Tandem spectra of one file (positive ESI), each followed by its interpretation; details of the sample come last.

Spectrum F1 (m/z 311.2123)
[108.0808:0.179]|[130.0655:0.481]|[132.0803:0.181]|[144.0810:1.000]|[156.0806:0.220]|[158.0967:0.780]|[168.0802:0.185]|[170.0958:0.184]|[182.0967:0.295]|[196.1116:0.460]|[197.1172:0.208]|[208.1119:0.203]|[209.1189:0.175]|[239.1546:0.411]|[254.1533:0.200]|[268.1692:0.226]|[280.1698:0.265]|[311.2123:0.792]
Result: [M]+ of N4-methylantirhine (C20H27N2O); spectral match. C=CC(CO)C1CC[N+]2(C)CCc3c([nH]c4ccccc34)C2C1. Class: Indoles and derivatives.
Annotated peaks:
- m/z 108.0808 C7H10N+
- m/z 130.0655 C9H8N+ indolylmethyl (quinolinium)
- m/z 132.0803 C9H10N+
- m/z 144.0810 C10H10N+
- m/z 156.0806 C11H10N+
- m/z 158.0967 C11H12N+
- m/z 168.0802 C12H10N+
- m/z 170.0958 C12H12N+
- m/z 182.0967 C13H12N+
- m/z 196.1116 C14H14N+
- m/z 208.1119 C15H14N+
- m/z 239.1546 C16H19N2+
- m/z 254.1533 C17H20NO+
- m/z 268.1692 C18H22NO+
- m/z 280.1698 C19H22NO+
- m/z 311.2123 precursor

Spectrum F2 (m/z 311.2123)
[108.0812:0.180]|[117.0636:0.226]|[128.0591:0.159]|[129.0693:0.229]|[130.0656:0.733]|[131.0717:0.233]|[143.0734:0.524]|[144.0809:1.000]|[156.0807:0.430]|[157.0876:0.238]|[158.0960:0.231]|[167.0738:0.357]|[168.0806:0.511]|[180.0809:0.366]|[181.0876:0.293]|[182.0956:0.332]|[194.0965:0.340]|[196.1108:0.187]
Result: Composition C20H27N2O+; not identified further. Class: Ibogan-type alkaloids. Confidence 0.99.
Annotated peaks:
- m/z 108.0812 C7H10N+
- m/z 129.0693 C10H9+
- m/z 130.0656 C9H8N+
- m/z 144.0809 C10H10N+
- m/z 156.0807 C11H10N+
- m/z 158.0960 C11H12N+
- m/z 168.0806 C12H10N+
- m/z 180.0809 C13H10N+
- m/z 182.0956 C13H12N+
- m/z 194.0965 C14H12N+
- m/z 196.1108 C14H14N+

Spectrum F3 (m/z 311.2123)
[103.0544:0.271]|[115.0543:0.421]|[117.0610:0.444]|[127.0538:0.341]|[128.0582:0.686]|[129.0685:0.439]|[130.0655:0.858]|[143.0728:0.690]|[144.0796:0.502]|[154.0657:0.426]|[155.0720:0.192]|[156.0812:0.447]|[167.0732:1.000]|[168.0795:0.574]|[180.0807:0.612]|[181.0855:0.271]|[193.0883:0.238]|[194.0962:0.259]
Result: Composition C20H27N2O+; not identified further. Class: Ibogan-type alkaloids. Confidence 0.99.
Annotated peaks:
- m/z 103.0544 C8H7+
- m/z 115.0543 C9H7+
- m/z 127.0538 C10H7+
- m/z 129.0685 C10H9+
- m/z 130.0655 C9H8N+
- m/z 144.0796 C10H10N+
- m/z 154.0657 C11H8N+
- m/z 156.0812 C11H10N+
- m/z 168.0795 C12H10N+
- m/z 180.0807 C13H10N+
- m/z 194.0962 C14H12N+

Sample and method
Preparation in this study: Each alkaloid diluted to 1 mg/mL in methanol; Agilent 1260 HPLC with 6530 ESI-Q-TOF, positive mode, Sunfire C18 column, water/methanol formic acid gradient 30 min, MS/MS at 30, 50, 70 eV.
Study design: A spectral library of 172 monoterpene indole alkaloid reference compounds was recorded by LC-MS/MS from eight natural product laboratories. Each run is a single pure standard; the library was validated by dereplicating a Catharanthus roseus leaf extract.
Extract: methanol
Method: Agilent 6530 ESI-Q-TOF positive mode, C18, MS/MS 30/50/70 eV
Run type: standard
Material: standard: N4-methylantirhine
Study: MetaboLights MTBLS142 - GNPS Collected tandem mass spectrometry data on monoterpene indole alkaloids from natural product chemistry research
